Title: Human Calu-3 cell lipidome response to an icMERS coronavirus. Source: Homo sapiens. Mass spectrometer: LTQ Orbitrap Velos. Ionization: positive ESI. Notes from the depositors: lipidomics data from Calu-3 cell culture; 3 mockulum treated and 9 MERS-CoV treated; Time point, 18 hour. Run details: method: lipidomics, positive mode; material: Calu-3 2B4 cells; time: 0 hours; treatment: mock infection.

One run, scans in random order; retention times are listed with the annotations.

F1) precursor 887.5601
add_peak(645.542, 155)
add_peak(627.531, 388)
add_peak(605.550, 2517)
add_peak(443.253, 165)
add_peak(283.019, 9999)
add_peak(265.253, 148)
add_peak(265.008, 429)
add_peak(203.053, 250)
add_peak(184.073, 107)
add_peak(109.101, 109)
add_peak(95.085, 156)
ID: C45H85NaO13P+; most likely C45H85O13P as [M+Na]+. No structure assigned. Likely class: Glycerophospholipids. RT = 52.2 min.
Annotated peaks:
283.019 C6H13NaO9P+
265.008 C6H11NaO8P+

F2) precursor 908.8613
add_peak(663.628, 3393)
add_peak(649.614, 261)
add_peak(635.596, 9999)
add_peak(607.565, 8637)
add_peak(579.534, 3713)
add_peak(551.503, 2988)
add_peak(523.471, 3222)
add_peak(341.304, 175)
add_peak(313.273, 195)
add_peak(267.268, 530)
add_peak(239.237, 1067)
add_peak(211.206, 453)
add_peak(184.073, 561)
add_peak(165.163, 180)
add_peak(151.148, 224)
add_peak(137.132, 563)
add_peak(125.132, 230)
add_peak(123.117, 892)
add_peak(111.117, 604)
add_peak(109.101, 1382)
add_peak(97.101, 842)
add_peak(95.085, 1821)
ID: Lipid: TG 54:0 (C57H110O6, [M+NH4]+). RT = 73.2 min.
Annotated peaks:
663.628 C43H83O4+
635.596 C41H79O4+
607.565 C39H75O4+
579.534 C37H71O4+
551.503 C35H67O4+
523.471 C33H63O4+
267.268 C18H35O+
239.237 C16H31O+
211.206 C14H27O+
137.132 C10H17+
123.117 C9H15+
111.117 C8H15+
109.101 C8H13+
97.101 C7H13+
95.085 C7H11+

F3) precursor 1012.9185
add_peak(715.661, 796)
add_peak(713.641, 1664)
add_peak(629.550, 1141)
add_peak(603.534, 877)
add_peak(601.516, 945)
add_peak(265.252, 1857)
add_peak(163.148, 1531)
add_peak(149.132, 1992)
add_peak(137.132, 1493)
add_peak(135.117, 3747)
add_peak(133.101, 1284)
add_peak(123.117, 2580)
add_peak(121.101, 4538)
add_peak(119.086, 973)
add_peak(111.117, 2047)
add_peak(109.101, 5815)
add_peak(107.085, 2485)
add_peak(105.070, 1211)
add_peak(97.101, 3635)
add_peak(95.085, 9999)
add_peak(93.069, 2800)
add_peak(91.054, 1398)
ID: Tentative composition C65H122NO6+. RT = 73.2 min.
Annotated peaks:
715.661 C47H87O4+
713.641 C47H85O4+
629.550 C41H73O4+
603.534 C39H71O4+
601.516 C39H69O4+
265.252 C18H33O+
163.148 C12H19+
149.132 C11H17+
137.132 C10H17+
135.117 C10H15+
133.101 C10H13+
123.117 C9H15+
121.101 C9H13+
119.086 C9H11+
111.117 C8H15+
109.101 C8H13+
107.085 C8H11+
105.070 C8H9+
97.101 C7H13+
95.085 C7H11+
93.069 C7H9+
91.054 C7H7+

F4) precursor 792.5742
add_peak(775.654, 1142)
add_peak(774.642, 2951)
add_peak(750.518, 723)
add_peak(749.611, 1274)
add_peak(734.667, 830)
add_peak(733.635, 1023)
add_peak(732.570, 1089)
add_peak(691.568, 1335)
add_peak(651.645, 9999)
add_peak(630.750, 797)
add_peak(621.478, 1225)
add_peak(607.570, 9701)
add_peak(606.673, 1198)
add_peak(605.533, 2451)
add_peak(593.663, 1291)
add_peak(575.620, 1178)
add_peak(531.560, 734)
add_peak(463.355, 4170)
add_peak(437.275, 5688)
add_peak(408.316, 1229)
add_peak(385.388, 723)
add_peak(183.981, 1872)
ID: PS 36:0, C42H82NO10P, [M+H]+; phosphatidylserine by its class-specific fragments. RT = 45.8 min.
Annotated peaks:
605.533 C35H73O7+ (loss of C7H10NO3P)
463.355 C25H52O5P+

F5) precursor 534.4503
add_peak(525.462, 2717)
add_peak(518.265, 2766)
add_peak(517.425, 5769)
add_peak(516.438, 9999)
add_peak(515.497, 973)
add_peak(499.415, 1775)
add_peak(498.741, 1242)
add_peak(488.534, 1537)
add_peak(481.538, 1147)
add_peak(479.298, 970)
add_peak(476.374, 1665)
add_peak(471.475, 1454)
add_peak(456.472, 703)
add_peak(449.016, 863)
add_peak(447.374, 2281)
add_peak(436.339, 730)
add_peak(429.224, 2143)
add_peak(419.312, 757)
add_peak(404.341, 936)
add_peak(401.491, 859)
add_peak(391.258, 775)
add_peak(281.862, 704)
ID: Ion formula C33H60NO4+; adduct and structure open. RT = 46.1 min.
Annotated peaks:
517.425 C33H57O4+ (loss of NH3)
516.438 C33H58NO3+ (loss of H2O)
499.415 C33H55O3+ (loss of H2O + NH3)
476.374 C29H50NO4+ (loss of C4H10)
436.339 C26H46NO4+ (loss of C7H14)

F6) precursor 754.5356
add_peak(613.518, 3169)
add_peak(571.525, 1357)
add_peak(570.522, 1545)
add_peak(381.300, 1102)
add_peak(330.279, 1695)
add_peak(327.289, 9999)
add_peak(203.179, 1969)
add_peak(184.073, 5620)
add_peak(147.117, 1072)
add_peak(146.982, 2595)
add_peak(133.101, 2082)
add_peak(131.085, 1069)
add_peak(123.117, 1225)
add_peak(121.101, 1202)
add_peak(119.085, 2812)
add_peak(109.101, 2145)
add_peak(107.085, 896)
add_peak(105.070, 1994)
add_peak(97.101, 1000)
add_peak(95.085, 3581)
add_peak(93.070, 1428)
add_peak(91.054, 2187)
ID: Ion formula C42H77NO8P+; adduct and structure open. Likely class: Glycerophospholipids. RT = 55.4 min.
Annotated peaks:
613.518 C40H69O4+ (loss of C2H8NO4P)
570.522 C38H68NO2+ (loss of C4H9O6P)
381.300 C23H41O4+
330.279 C22H36NO+
327.289 C20H39O3+
203.179 C15H23+
184.073 C5H15NO4P+
147.117 C11H15+
133.101 C10H13+
131.085 C10H11+
123.117 C9H15+
121.101 C9H13+
119.085 C9H11+
109.101 C8H13+
107.085 C8H11+
105.070 C8H9+
97.101 C7H13+
95.085 C7H11+
93.070 C7H9+
91.054 C7H7+

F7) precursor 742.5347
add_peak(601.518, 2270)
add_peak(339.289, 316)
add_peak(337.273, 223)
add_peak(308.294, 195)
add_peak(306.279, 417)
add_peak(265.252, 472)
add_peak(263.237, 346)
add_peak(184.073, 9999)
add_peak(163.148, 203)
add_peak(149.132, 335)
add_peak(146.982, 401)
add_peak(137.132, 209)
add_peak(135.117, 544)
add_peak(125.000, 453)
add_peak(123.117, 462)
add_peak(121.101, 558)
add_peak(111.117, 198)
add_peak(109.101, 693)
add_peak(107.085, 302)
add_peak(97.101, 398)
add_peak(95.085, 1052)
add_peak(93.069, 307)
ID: Ion formula C41H77NO8P+; adduct and structure open. Likely class: Glycerophospholipids. RT = 54.7 min.
Annotated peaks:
601.518 C39H69O4+ (loss of C2H8NO4P)
306.279 C20H36NO+
265.252 C18H33O+
184.073 C5H15NO4P+
135.117 C10H15+
125.000 C2H6O4P+
123.117 C9H15+
121.101 C9H13+
109.101 C8H13+
95.085 C7H11+

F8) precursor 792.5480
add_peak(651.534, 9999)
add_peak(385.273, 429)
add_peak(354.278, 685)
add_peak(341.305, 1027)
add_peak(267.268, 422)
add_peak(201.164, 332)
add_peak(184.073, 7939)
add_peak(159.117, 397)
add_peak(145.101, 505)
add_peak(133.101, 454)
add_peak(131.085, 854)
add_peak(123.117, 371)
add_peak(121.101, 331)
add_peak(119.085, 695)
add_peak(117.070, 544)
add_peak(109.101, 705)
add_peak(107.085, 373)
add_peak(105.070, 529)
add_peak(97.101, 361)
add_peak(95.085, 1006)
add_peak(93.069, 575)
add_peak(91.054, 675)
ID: Ion formula C45H79NO8P+; adduct and structure open. Likely class: Glycerophospholipids. RT = 56.2 min.
Annotated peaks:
651.534 C43H71O4+ (loss of C2H8NO4P)
385.273 C25H37O3+
354.278 C24H36NO+
341.305 C21H41O3+
267.268 C18H35O+
184.073 C5H15NO4P+
145.101 C11H13+
133.101 C10H13+
131.085 C10H11+
119.085 C9H11+
117.070 C9H9+
109.101 C8H13+
105.070 C8H9+
95.085 C7H11+
93.069 C7H9+
91.054 C7H7+

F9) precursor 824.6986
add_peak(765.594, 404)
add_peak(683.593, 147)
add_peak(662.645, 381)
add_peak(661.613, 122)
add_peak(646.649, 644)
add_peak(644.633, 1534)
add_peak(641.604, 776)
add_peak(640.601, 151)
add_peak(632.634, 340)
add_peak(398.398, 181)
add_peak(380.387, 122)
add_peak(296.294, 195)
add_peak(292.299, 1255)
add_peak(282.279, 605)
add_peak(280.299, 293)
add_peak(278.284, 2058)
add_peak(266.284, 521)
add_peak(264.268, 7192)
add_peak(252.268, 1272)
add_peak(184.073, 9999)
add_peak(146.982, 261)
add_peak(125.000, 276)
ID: Head-group and chain ions give hexosylceramide: HexCer 18:1;O2/25:1, C49H93NO8, [M+H]+. RT = 63.9 min.
Annotated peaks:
646.649 C43H84NO2+ (loss of C6H10O6)
644.633 C43H82NO2+ (loss of C6H12O6)
641.604 C40H81O5+ (loss of C9H13NO3)
292.299 C20H38N+
282.279 C18H36NO+
278.284 C19H36N+
266.284 C18H36N+
264.268 C18H34N+
252.268 C17H34N+

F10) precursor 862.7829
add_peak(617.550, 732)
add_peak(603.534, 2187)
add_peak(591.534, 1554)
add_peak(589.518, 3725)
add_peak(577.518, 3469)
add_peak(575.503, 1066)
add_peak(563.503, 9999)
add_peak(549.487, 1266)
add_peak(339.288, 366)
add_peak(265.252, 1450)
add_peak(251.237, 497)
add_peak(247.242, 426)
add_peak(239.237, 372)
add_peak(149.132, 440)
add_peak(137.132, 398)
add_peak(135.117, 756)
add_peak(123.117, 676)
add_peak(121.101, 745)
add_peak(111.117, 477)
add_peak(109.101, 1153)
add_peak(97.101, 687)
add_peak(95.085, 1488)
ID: [M+NH4]+ of TG 51:2, C54H100O6 (rule-based lipid annotation). RT = 70.8 min.
Annotated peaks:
617.550 C40H73O4+
603.534 C39H71O4+
591.534 C38H71O4+
589.518 C38H69O4+
577.518 C37H69O4+
575.503 C37H67O4+
563.503 C36H67O4+
549.487 C35H65O4+
265.252 C18H33O+
251.237 C17H31O+
247.242 C18H31+
149.132 C11H17+
135.117 C10H15+
123.117 C9H15+
121.101 C9H13+
111.117 C8H15+
109.101 C8H13+
97.101 C7H13+
95.085 C7H11+
